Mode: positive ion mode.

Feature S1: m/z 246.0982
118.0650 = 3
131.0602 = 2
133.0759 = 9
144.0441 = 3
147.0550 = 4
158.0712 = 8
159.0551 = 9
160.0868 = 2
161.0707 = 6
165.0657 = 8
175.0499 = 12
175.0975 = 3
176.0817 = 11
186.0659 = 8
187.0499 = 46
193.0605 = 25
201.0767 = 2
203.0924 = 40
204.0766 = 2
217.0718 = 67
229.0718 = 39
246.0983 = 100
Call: Likely formula C11H11N5O2 ([M+H]+, ion C11H12N5O2+). (p = 1.00). Observed at 0.3 min.
Peaks:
- m/z 246.0983 C11H12N5O2+ precursor
- m/z 229.0718 C11H9N4O2+ loss of NH3
- m/z 217.0718 C10H9N4O2+ loss of CH3N
- m/z 203.0924 C10H11N4O+ loss of HNCO
- m/z 187.0499 C10H7N2O2+ loss of CH5N3
- m/z 186.0659 C10H8N3O+ loss of CH4N2O
- m/z 176.0817 C9H10N3O+ loss of C2H2N2O
- m/z 175.0499 C9H7N2O2+ loss of C2H5N3
- m/z 165.0657 C8H9N2O2+ loss of C3H3N3
- m/z 161.0707 C9H9N2O+ loss of C2H3N3O
- m/z 159.0551 C9H7N2O+ loss of C2H5N3O
- m/z 158.0712 C9H8N3+ loss of C2H4N2O2
- m/z 147.0550 C8H7N2O+ loss of C3H5N3O
- m/z 133.0759 C8H9N2+
- m/z 118.0650 C8H8N+
Candidates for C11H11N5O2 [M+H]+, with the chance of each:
- N=C1NC(=O)C(=C2CCNC(=O)c3[nH]ccc32)N1 (0.50)
- NC1=NC(=C2CNC(=O)c3[nH]ccc3C2)C(=O)N1 (0.06)
- not listed (0.44)

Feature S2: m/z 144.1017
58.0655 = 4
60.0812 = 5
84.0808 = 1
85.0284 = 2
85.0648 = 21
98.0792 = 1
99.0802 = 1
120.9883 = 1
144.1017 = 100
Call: Composition C7H14NO2+; not identified further. (p = 1.00). Observed at 0.3 min.
Peaks:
- m/z 144.1017 C7H14NO2+ precursor
- m/z 99.0802 C6H11O+ loss of CH3NO
- m/z 85.0648 C5H9O+ loss of C2H5NO
- m/z 85.0284 C4H5O2+ loss of C3H9N
- m/z 84.0808 C5H10N+ loss of C2H4O2
- m/z 60.0812 C3H10N+ loss of C4H4O2
- m/z 58.0655 C3H8N+ loss of C4H6O2

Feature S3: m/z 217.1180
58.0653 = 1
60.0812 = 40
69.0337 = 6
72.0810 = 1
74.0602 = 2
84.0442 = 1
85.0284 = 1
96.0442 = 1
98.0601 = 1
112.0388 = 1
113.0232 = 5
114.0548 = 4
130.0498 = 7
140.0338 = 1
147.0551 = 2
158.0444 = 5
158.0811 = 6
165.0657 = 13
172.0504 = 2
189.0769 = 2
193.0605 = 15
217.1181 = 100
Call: Composition C9H17N2O4+; not identified further. Likely class: Carboxylic acids and derivatives. (p = 1.00). Observed at 0.3 min.
Peaks:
- m/z 217.1181 C9H17N2O4+ precursor
- m/z 165.0657 C8H9N2O2+ loss of CH8O2
- m/z 158.0811 C7H12NO3+ loss of C2H5NO
- m/z 158.0444 C6H8NO4+ loss of C3H9N
- m/z 147.0551 C8H7N2O+ loss of CH10O3
- m/z 130.0498 C5H8NO3+ loss of C4H9NO
- m/z 114.0548 C5H8NO2+
- m/z 113.0232 C5H5O3+
- m/z 74.0602 C3H8NO+
- m/z 69.0337 C4H5O+
- m/z 60.0812 C3H10N+

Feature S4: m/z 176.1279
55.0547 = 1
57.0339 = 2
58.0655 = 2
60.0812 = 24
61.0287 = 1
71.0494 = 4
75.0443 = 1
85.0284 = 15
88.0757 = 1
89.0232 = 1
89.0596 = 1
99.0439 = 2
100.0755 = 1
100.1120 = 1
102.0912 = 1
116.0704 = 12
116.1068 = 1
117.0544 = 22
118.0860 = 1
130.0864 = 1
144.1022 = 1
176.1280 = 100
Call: Level 3: related to the [M]+ ion of Carnitine, C[N+](C)(C)CC(O)CC(=O)O, with +CH2 (+14.0157 Da). Ion formula C8H18NO3+. Likely change: one more CH2 (methylated form or homolog). The scaffold is a hypothesis. Observed at 0.3 min.
Peaks:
- m/z 176.1280 C8H18NO3+ precursor
- m/z 117.0544 C5H9O3+ loss of C3H9N
- m/z 116.1068 C6H14NO+ loss of C2H4O2
- m/z 116.0704 C5H10NO2+ loss of C3H8O
- m/z 102.0912 C5H12NO+ loss of C3H6O2
- m/z 99.0439 C5H7O2+ loss of C3H11NO
- m/z 85.0284 C4H5O2+ loss of C4H13NO
- m/z 71.0494 C4H7O+
- m/z 60.0812 C3H10N+
- m/z 58.0655 C3H8N+
- m/z 57.0339 C3H5O+
- m/z 55.0547 C4H7+

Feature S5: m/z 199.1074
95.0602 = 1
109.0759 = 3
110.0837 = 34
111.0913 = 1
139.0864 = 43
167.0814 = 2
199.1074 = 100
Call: Composition C9H15N2O3+; not identified further. (p = 1.00). Observed at 0.3 min.
Peaks:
- m/z 199.1074 C9H15N2O3+ precursor
- m/z 139.0864 C7H11N2O+ loss of C2H4O2
- m/z 109.0759 C6H9N2+ loss of C3H6O3

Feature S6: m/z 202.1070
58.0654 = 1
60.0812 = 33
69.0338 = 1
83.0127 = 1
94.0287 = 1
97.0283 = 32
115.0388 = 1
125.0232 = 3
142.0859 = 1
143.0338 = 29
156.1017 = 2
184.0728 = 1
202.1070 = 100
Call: Composition C9H16NO4+; not identified further. (p = 0.99). Observed at 0.3 min.
Peaks:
- m/z 202.1070 C9H16NO4+ precursor
- m/z 156.1017 C8H14NO2+ loss of CH2O2
- m/z 143.0338 C6H7O4+ loss of C3H9N
- m/z 125.0232 C6H5O3+ loss of C3H11NO
- m/z 115.0388 C5H7O3+ loss of C4H9NO
- m/z 97.0283 C5H5O2+
- m/z 69.0338 C4H5O+
- m/z 60.0812 C3H10N+
Candidates, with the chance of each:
- [(2R,3R)-2,3-dicarboxycyclopropyl]methyl-trimethylazanium, C[N+](C)(C)CC1C(C(=O)[O-])C1C(=O)O as [M+H]+ (0.18)
- C[N+](C)(C)CCC(=CC(=O)O)C(=O)O as [M]+ (in silico) (0.04)
- not listed (0.78)

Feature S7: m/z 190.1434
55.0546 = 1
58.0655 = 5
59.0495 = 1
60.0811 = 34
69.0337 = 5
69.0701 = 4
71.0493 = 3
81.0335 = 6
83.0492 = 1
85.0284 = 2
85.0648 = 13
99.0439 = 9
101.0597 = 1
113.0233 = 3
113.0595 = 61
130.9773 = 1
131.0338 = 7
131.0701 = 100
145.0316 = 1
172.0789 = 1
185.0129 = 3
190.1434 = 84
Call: Composition C9H20NO3+; not identified further. (p = 1.00). Observed at 0.4 min.
Peaks:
- m/z 190.1434 C9H20NO3+ precursor
- m/z 131.0701 C6H11O3+ loss of C3H9N
- m/z 113.0595 C6H9O2+ loss of C3H11NO
- m/z 99.0439 C5H7O2+ loss of C4H13NO
- m/z 85.0648 C5H9O+
- m/z 81.0335 C5H5O+
- m/z 69.0701 C5H9+
- m/z 69.0337 C4H5O+
- m/z 60.0811 C3H10N+
- m/z 58.0655 C3H8N+
Candidates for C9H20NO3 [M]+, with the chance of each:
- COC(=O)CCC(O)C[N+](C)(C)C (in silico) (0.09)
- COC(=O)CC(O)CC[N+](C)(C)C (in silico) (0.06)
- not listed (0.85)

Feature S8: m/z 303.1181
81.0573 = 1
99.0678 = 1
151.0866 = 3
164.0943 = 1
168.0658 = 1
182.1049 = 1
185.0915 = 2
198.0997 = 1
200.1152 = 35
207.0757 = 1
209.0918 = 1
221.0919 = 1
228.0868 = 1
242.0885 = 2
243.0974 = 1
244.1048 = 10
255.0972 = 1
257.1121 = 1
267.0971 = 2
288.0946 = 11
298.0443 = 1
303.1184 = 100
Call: Likely formula C12H18N2O7 ([M+H]+, ion C12H19N2O7+). Likely class: Carboxylic acids and derivatives. (p = 0.97). Observed at 0.4 min.
Peaks:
- m/z 303.1184 C12H19N2O7+ precursor
- m/z 288.0946 C11H16N2O7+•
- m/z 267.0971 C12H15N2O5+ loss of 2 H2O
- m/z 257.1121 C11H17N2O5+ loss of CH2O2
- m/z 244.1048 C10H16N2O5+•
- m/z 185.0915 C8H13N2O3+
- m/z 151.0866 C8H11N2O+
Candidates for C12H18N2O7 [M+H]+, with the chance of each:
- Mycosporine-2-glycine, COC1=C(NCC(=O)O)CC(O)(CO)CC1=NCC(=O)O (0.35)
- CNC1=C(OC)C(=NC(C(=O)O)C(=O)O)CC(O)(CO)C1 (in silico) (0.05)
- CCN=C1CC(O)(C(=O)O)C(O)C(NCC(=O)O)=C1OC (in silico) (0.03)
- not listed (0.57)

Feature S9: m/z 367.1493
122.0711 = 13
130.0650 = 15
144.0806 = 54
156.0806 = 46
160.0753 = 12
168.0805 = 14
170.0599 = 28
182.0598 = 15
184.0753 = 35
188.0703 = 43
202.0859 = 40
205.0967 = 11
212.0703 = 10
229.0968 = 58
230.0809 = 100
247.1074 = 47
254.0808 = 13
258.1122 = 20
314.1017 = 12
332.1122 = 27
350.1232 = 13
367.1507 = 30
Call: Formula only (level 4): C17H22N2O7, [M+H]+. Observed at 0.4 min.
Peaks:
- m/z 367.1507 C17H23N2O7+ precursor
- m/z 350.1232 C17H20NO7+ loss of NH3
- m/z 332.1122 C17H18NO6+ loss of H2O + NH3
- m/z 314.1017 C17H16NO5+ loss of 2 H2O + NH3
- m/z 258.1122 C15H16NO3+
- m/z 254.0808 C15H12NO3+
- m/z 247.1074 C13H15N2O3+
- m/z 230.0809 C13H12NO3+
- m/z 229.0968 C13H13N2O2+
- m/z 205.0967 C11H13N2O2+
- m/z 202.0859 C12H12NO2+
- m/z 188.0703 C11H10NO2+
- m/z 184.0753 C12H10NO+
- m/z 182.0598 C12H8NO+
- m/z 170.0599 C11H8NO+
- m/z 168.0805 C12H10N+
- m/z 160.0753 C10H10NO+
- m/z 156.0806 C11H10N+
- m/z 144.0806 C10H10N+
- m/z 130.0650 C9H8N+

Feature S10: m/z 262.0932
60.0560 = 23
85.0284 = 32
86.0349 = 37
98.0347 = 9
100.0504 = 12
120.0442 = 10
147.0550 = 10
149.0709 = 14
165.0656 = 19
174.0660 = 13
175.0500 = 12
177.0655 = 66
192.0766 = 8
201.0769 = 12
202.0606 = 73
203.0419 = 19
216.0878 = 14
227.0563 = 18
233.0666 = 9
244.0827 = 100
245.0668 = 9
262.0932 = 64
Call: Likely formula C11H11N5O3 ([M+H]+, ion C11H12N5O3+). (p = 0.85). Observed at 0.4 min.
Peaks:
- m/z 262.0932 C11H12N5O3+ precursor
- m/z 245.0668 C11H9N4O3+ loss of NH3
- m/z 244.0827 C11H10N5O2+ loss of H2O
- m/z 233.0666 C10H9N4O3+ loss of CH3N
- m/z 227.0563 C11H7N4O2+ loss of H2O + NH3
- m/z 216.0878 C10H10N5O+ loss of CH2O2
- m/z 202.0606 C10H8N3O2+ loss of CH4N2O
- m/z 201.0769 C10H9N4O+ loss of CH3NO2
- m/z 192.0766 C9H10N3O2+ loss of C2H2N2O
- m/z 177.0655 C9H9N2O2+ loss of C2H3N3O
- m/z 175.0500 C9H7N2O2+ loss of C2H5N3O
- m/z 174.0660 C9H8N3O+ loss of C2H4N2O2
- m/z 165.0656 C8H9N2O2+ loss of C3H3N3O
- m/z 149.0709 C8H9N2O+
- m/z 147.0550 C8H7N2O+
- m/z 120.0442 C7H6NO+
- m/z 100.0504 C3H6N3O+
- m/z 98.0347 C3H4N3O+
- m/z 85.0284 C4H5O2+

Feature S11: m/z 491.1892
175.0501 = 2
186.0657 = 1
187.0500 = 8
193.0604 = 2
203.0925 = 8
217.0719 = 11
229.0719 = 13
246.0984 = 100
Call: Composition C22H23N10O4+; not identified further. (p = 0.98). Observed at 0.5 min.
Peaks:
- m/z 246.0984 C11H12N5O2+
- m/z 229.0719 C11H9N4O2+
- m/z 217.0719 C10H9N4O2+
- m/z 203.0925 C10H11N4O+
- m/z 187.0500 C10H7N2O2+

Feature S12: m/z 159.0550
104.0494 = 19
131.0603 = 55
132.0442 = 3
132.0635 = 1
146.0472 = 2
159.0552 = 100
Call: Composition C9H7N2O+; not identified further. (p = 1.00). Observed at 0.5 min.
Peaks:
- m/z 159.0552 C9H7N2O+ precursor
- m/z 132.0442 C8H6NO+ loss of HCN
- m/z 131.0603 C8H7N2+ loss of CO
- m/z 104.0494 C7H6N+ loss of C2HNO

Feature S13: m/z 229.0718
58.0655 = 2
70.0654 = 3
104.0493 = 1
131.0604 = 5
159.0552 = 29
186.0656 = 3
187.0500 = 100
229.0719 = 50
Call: Composition C11H9N4O2+; not identified further. (p = 1.00). Observed at 0.5 min.
Peaks:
- m/z 229.0719 C11H9N4O2+ precursor
- m/z 187.0500 C10H7N2O2+ loss of CH2N2
- m/z 159.0552 C9H7N2O+ loss of C2H2N2O
- m/z 131.0604 C8H7N2+ loss of C3H2N2O2

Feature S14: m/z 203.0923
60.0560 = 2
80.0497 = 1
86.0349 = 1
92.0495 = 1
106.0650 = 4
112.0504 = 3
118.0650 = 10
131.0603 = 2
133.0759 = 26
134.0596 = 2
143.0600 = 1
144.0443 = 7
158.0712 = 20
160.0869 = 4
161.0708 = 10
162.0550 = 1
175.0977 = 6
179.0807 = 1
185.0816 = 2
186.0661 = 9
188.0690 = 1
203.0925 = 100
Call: Composition C10H11N4O+; not identified further. (p = 1.00). Observed at 0.5 min.
Peaks:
- m/z 203.0925 C10H11N4O+ precursor
- m/z 186.0661 C10H8N3O+ loss of NH3
- m/z 185.0816 C10H9N4+ loss of H2O
- m/z 175.0977 C9H11N4+ loss of CO
- m/z 161.0708 C9H9N2O+ loss of CH2N2
- m/z 160.0869 C9H10N3+ loss of HNCO
- m/z 158.0712 C9H8N3+ loss of CH3NO
- m/z 144.0443 C9H6NO+ loss of CH5N3
- m/z 134.0596 C8H8NO+ loss of C2H3N3
- m/z 133.0759 C8H9N2+ loss of C2H2N2O
- m/z 131.0603 C8H7N2+ loss of C2H4N2O
- m/z 118.0650 C8H8N+ loss of C2H3N3O
- m/z 112.0504 C4H6N3O+ loss of C6H5N
- m/z 106.0650 C7H8N+ loss of C3H3N3O

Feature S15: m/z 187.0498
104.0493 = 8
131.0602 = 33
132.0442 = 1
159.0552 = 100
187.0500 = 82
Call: Composition C10H7N2O2+; not identified further. (p = 0.99). Observed at 0.5 min.
Peaks:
- m/z 187.0500 C10H7N2O2+ precursor
- m/z 159.0552 C9H7N2O+ loss of CO
- m/z 131.0602 C8H7N2+ loss of C2O2
- m/z 104.0493 C7H6N+ loss of C3HNO2

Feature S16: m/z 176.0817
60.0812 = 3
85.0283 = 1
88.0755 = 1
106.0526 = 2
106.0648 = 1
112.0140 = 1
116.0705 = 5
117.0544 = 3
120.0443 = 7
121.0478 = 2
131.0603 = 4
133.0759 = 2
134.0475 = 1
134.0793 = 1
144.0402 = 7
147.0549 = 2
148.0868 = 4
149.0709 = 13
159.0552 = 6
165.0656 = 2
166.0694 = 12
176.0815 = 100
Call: Composition C9H10N3O+; not identified further. (p = 0.98). Observed at 0.5 min.
Peaks:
- m/z 176.0815 C9H10N3O+ precursor
- m/z 159.0552 C9H7N2O+ loss of NH3
- m/z 149.0709 C8H9N2O+ loss of HCN
- m/z 148.0868 C8H10N3+ loss of CO
- m/z 147.0549 C8H7N2O+ loss of CH3N
- m/z 133.0759 C8H9N2+ loss of HNCO
- m/z 131.0603 C8H7N2+ loss of CH3NO
- m/z 120.0443 C7H6NO+ loss of C2H4N2
- m/z 106.0648 C7H8N+ loss of C2H2N2O
- m/z 106.0526 C6H6N2+•

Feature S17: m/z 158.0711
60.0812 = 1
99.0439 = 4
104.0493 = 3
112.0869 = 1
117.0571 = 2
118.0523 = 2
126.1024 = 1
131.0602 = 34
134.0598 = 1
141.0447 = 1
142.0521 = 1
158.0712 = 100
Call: Composition C9H8N3+; not identified further. (p = 1.00). Observed at 0.5 min.
Peaks:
- m/z 158.0712 C9H8N3+ precursor
- m/z 131.0602 C8H7N2+ loss of HCN
- m/z 104.0493 C7H6N+ loss of C2H2N2

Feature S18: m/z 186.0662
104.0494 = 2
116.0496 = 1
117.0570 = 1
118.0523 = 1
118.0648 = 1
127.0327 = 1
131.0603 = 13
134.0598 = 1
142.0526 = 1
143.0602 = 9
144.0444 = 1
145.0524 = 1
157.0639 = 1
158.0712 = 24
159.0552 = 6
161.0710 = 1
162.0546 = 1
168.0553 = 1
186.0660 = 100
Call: Composition C10H8N3O+; not identified further. (p = 1.00). Observed at 0.5 min.
Peaks:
- m/z 186.0660 C10H8N3O+ precursor
- m/z 168.0553 C10H6N3+ loss of H2O
- m/z 159.0552 C9H7N2O+ loss of HCN
- m/z 158.0712 C9H8N3+ loss of CO
- m/z 144.0444 C9H6NO+ loss of CH2N2
- m/z 143.0602 C9H7N2+ loss of HNCO
- m/z 131.0603 C8H7N2+ loss of C2HNO
- m/z 116.0496 C8H6N+ loss of C2H2N2O
- m/z 104.0494 C7H6N+ loss of C3H2N2O

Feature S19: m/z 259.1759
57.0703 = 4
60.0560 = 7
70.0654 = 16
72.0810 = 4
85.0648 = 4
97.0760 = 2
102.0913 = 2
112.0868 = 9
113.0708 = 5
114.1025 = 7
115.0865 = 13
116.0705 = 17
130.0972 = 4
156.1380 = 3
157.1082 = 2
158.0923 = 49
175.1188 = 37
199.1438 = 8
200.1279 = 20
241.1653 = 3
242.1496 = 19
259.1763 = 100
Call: [M+H]+, C11H22N4O3, CCCCC(=O)NC(CCCN=C(N)N)C(=O)O, Arg-C5:0 [level 2]. Observed at 0.5 min.
Peaks:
- m/z 259.1763 C11H23N4O3+ precursor
- m/z 242.1496 C11H20N3O3+ loss of NH3
- m/z 241.1653 C11H21N4O2+ loss of H2O
- m/z 200.1279 C10H18NO3+ loss of CH5N3
- m/z 199.1438 C10H19N2O2+ loss of CH4N2O
- m/z 175.1188 C6H15N4O2+ loss of C5H8O
- m/z 158.0923 C6H12N3O2+
- m/z 157.1082 C6H13N4O+
- m/z 156.1380 C9H18NO+
- m/z 130.0972 C5H12N3O+
- m/z 116.0705 C5H10NO2+
- m/z 115.0865 C5H11N2O+
- m/z 114.1025 C5H12N3+
- m/z 113.0708 C5H9N2O+
- m/z 112.0868 C5H10N3+
- m/z 102.0913 C5H12NO+
- m/z 97.0760 C5H9N2+
- m/z 85.0648 C5H9O+
- m/z 72.0810 C4H10N+
- m/z 70.0654 C4H8N+
- m/z 57.0703 C4H9+

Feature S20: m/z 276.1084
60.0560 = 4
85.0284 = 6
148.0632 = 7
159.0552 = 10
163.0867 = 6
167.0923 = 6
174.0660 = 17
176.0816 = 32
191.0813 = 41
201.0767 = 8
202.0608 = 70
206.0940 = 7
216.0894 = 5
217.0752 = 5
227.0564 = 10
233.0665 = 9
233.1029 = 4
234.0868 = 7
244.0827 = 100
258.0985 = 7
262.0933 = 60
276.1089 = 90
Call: Likely formula C12H13N5O3 ([M+H]+, ion C12H14N5O3+). (p = 0.91). Observed at 0.5 min.
Peaks:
- m/z 276.1089 C12H14N5O3+ precursor
- m/z 262.0933 C11H12N5O3+ loss of CH2
- m/z 258.0985 C12H12N5O2+ loss of H2O
- m/z 244.0827 C11H10N5O2+ loss of CH4O
- m/z 234.0868 C11H12N3O3+ loss of CH2N2
- m/z 233.1029 C11H13N4O2+ loss of HNCO
- m/z 233.0665 C10H9N4O3+ loss of C2H5N
- m/z 227.0564 C11H7N4O2+ loss of CH7NO
- m/z 202.0608 C10H8N3O2+ loss of C2H6N2O
- m/z 201.0767 C10H9N4O+ loss of C2H5NO2
- m/z 191.0813 C10H11N2O2+ loss of C2H3N3O
- m/z 176.0816 C9H10N3O+
- m/z 174.0660 C9H8N3O+
- m/z 167.0923 C7H11N4O+
- m/z 163.0867 C9H11N2O+
- m/z 159.0552 C9H7N2O+
- m/z 85.0284 C4H5O2+

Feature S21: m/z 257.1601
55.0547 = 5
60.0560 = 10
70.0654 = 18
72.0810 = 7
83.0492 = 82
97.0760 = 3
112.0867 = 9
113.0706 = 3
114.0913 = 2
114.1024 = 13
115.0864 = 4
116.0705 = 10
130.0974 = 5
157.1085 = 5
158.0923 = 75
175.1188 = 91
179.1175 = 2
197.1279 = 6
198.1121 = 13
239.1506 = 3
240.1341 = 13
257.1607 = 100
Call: Likely formula C11H20N4O3 ([M+H]+, ion C11H21N4O3+). Likely class: Carboxylic acids and derivatives. (p = 0.96). Observed at 0.5 min.
Peaks:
- m/z 257.1607 C11H21N4O3+ precursor
- m/z 240.1341 C11H18N3O3+ loss of NH3
- m/z 198.1121 C10H16NO3+ loss of CH5N3
- m/z 197.1279 C10H17N2O2+ loss of CH4N2O
- m/z 175.1188 C6H15N4O2+ loss of C5H6O
- m/z 158.0923 C6H12N3O2+ loss of C5H9NO
- m/z 157.1085 C6H13N4O+
- m/z 130.0974 C5H12N3O+
- m/z 116.0705 C5H10NO2+
- m/z 115.0864 C5H11N2O+
- m/z 114.1024 C5H12N3+
- m/z 112.0867 C5H10N3+
- m/z 83.0492 C5H7O+
- m/z 72.0810 C4H10N+
- m/z 70.0654 C4H8N+
- m/z 55.0547 C4H7+

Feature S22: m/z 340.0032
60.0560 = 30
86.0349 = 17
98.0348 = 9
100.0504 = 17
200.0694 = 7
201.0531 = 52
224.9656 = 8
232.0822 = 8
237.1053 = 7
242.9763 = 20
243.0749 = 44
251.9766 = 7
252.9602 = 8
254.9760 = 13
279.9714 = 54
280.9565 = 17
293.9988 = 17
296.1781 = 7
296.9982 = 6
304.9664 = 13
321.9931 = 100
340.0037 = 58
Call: Likely formula C11H10BrN5O3 ([M+H]+, ion C11H11BrN5O3+). (p = 0.98). Observed at 0.6 min.
Peaks:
- m/z 340.0037 C11H11BrN5O3+ precursor
- m/z 321.9931 C11H9BrN5O2+ loss of H2O
- m/z 304.9664 C11H6BrN4O2+ loss of H2O + NH3
- m/z 296.9982 C10H10BrN4O2+ loss of HNCO
- m/z 293.9988 C10H9BrN5O+ loss of CH2O2
- m/z 279.9714 C10H7BrN3O2+ loss of CH4N2O
- m/z 254.9760 C9H8BrN2O2+ loss of C2H3N3O
- m/z 252.9602 C9H6BrN2O2+ loss of C2H5N3O
- m/z 251.9766 C9H7BrN3O+ loss of C2H4N2O2
- m/z 243.0749 C11H9N5O2+•
- m/z 242.9763 C8H8BrN2O2+ loss of C3H3N3O
- m/z 232.0822 C10H10N5O2+
- m/z 224.9656 C8H6BrN2O+
- m/z 201.0531 C10H7N3O2+•
- m/z 100.0504 C3H6N3O+
- m/z 98.0348 C3H4N3O+

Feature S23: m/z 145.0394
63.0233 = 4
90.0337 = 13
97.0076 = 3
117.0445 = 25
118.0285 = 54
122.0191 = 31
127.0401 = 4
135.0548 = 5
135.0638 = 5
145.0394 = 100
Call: Likely formula C8H4N2O ([M+H]+, ion C8H5N2O+). (p = 0.95). Observed at 0.6 min.
Peaks:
- m/z 145.0394 C8H5N2O+ precursor
- m/z 118.0285 C7H4NO+ loss of HCN
- m/z 117.0445 C7H5N2+ loss of CO
- m/z 90.0337 C6H4N+ loss of C2HNO
- m/z 63.0233 C5H3+ loss of C3H2N2O

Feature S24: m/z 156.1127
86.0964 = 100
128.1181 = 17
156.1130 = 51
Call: Likely formula C7H13N3O ([M+H]+, ion C7H14N3O+). (p = 0.98). Observed at 0.6 min.
Peaks:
- m/z 156.1130 C7H14N3O+ precursor
- m/z 128.1181 C6H14N3+ loss of CO
- m/z 86.0964 C5H12N+ loss of C2H2N2O
Candidates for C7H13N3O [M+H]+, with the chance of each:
- 2-amino-4-butyl-1,4-dihydroimidazol-5-one, CCCCC1N=C(N)NC1=O (0.15)
- 2-amino-4,4-diethyl-1H-imidazol-5-one, CCC1(CC)N=C(N)NC1=O (0.10)
- 2-amino-4-(2-methylpropyl)-1,4-dihydroimidazol-5-one, CC(C)CC1N=C(N)NC1=O (0.05)
- not listed (0.70)

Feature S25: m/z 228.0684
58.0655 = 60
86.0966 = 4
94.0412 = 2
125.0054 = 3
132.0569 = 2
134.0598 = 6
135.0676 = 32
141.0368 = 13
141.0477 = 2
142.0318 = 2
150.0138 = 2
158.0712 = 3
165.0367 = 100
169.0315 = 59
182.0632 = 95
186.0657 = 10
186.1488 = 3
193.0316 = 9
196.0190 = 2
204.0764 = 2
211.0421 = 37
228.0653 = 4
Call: Formula C10H13NO3S ([M+H]+), rings plus double bonds: 5. No structure assigned. Observed at 0.6 min.
Peaks:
- m/z 211.0421 C10H11O3S+ loss of NH3
- m/z 193.0316 C10H9O2S+ loss of H2O + NH3
- m/z 182.0632 C9H12NOS+ loss of CH2O2
- m/z 169.0315 C8H9O2S+ loss of C2H5NO
- m/z 165.0367 C9H9OS+ loss of CH5NO2
- m/z 141.0368 C7H9OS+ loss of C3H5NO2
- m/z 135.0676 C8H9NO+•
- m/z 134.0598 C8H8NO+ loss of C2H6O2S
- m/z 58.0655 C3H8N+

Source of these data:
Source given for the study: environmental samples
Acquired on: Q Exactive
Method: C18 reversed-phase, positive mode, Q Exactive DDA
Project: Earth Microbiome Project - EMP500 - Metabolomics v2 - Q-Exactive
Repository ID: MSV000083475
